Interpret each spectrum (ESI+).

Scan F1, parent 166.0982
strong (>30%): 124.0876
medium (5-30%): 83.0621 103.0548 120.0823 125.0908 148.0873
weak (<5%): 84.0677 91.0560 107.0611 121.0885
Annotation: Likely formula C8H11N3O ([M+H]+, ion C8H12N3O+). Class: Organonitrogen compounds. Estimated probability 0.96. RT = 9.2 min.
Peaks: 148.0873 C8H10N3+ loss of H2O; 124.0876 C6H10N3+ loss of C2H2O; 107.0611 C6H7N2+ loss of C2H5NO
Candidates for C8H11N3O [M+H]+, with the chance of each: N-(4,6-dimethylpyrimidin-2-yl)acetamide, CC(=O)Nc1nc(C)cc(C)n1 0.05; N-(2,5-dimethylpyrimidin-4-yl)acetamide, CC(=O)Nc1nc(C)ncc1C (in silico) 0.05; other 0.90

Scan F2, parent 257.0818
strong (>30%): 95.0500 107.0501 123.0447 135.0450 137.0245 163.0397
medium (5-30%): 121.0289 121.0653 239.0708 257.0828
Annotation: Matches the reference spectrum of Dihydrodaidzein. Formula C15H12O4, ion [M+H]+, structure O=C1c2ccc(O)cc2OCC1c1ccc(O)cc1. RT = 3.3 min.
Peaks: 257.0828 C15H13O4+ precursor; 239.0708 C15H11O3+ loss of H2O; 163.0397 C9H7O3+ (piece *C1COc2cc(O)ccc2C1=O); 137.0245 C7H5O3+ loss of C8H8O; 135.0450 C8H7O2+ loss of C7H6O2; 123.0447 C7H7O2+ loss of C8H6O2; 121.0653 C8H9O+ loss of C7H4O3; 121.0289 C7H5O2+ loss of C8H8O2; 107.0501 C7H7O+ loss of C8H6O3; 95.0500 C6H7O+ (piece *c1ccc(O)cc1)

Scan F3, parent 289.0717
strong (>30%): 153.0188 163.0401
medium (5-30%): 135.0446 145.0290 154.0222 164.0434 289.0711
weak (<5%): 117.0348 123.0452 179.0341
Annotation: C15H12O6, seen as [M+H]+. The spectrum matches Eriodictyol, O=C1CC(c2ccc(O)c(O)c2)Oc2cc(O)cc(O)c21 (MSI level 2). Alternative with the same formula: O=C1c2cc(O)cc(O)c2OCC1c1ccc(O)c(O)c1. RT = 3.4 min.
Peaks: 289.0711 C15H13O6+ precursor; 179.0341 C9H7O4+ loss of C6H6O2; 163.0401 C9H7O3+ loss of C6H6O3; 153.0188 C7H5O4+ loss of C8H8O2; 145.0290 C9H5O2+ loss of C6H8O4; 135.0446 C8H7O2+ loss of C7H6O4; 123.0452 C7H7O2+ loss of C8H6O4; 117.0348 C8H5O+ loss of C7H8O5

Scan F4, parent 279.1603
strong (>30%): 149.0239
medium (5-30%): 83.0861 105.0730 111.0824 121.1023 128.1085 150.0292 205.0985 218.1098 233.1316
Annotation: Likely formula C16H22O4 ([M+H]+, ion C16H23O4+). Estimated probability 0.96. RT = 6.7 min.
Peaks: 149.0239 C8H5O3+ loss of C8H18O; 121.1023 C9H13+ loss of C7H10O4; 83.0861 C6H11+ loss of C10H12O4

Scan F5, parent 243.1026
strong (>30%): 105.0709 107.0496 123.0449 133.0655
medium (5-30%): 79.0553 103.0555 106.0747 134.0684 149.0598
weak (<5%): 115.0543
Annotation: C15H14O3, seen as [M+H]+. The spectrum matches Equol, Oc1ccc(C2COc3cc(O)ccc3C2)cc1 (MSI level 2). Regioisomers cannot be ruled out by MS2. RT = 3.6 min.
Peaks: 149.0598 C9H9O2+ (piece *C1COc2cc(O)ccc2C1); 133.0655 C9H9O+ loss of C6H6O2; 123.0449 C7H7O2+ loss of C8H8O; 115.0543 C9H7+ loss of C6H8O3; 107.0496 C7H7O+ hydroxybenzyl; 105.0709 C8H9+ loss of C7H6O3; 103.0555 C8H7+ loss of C7H8O3; 79.0553 C6H7+ loss of C9H8O3

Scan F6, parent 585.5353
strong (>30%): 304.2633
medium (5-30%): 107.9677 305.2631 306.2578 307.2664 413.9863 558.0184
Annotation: The ion is C36H70N2NaO2+. Estimated probability 0.94. RT = 6.0 min.
Peaks: 307.2664 C20H35O2+

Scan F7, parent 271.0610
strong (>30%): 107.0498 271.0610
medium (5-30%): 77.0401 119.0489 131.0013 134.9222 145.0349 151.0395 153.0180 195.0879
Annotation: The ion is C15H11O5+. Estimated probability 1.00. RT = 3.7 min.
Peaks: 271.0610 C15H11O5+ precursor; 151.0395 C8H7O3+ loss of C7H4O2; 119.0489 C8H7O+ loss of C7H4O4; 107.0498 C7H7O+ loss of C8H4O4; 77.0401 C6H5+ loss of C9H6O5

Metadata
Instrument: impact HD
Material: mixture of 33 dietary reference standards
Run type: standard
Study: Mixture of 33 substrates commonly found in diet - Stability test
MassIVE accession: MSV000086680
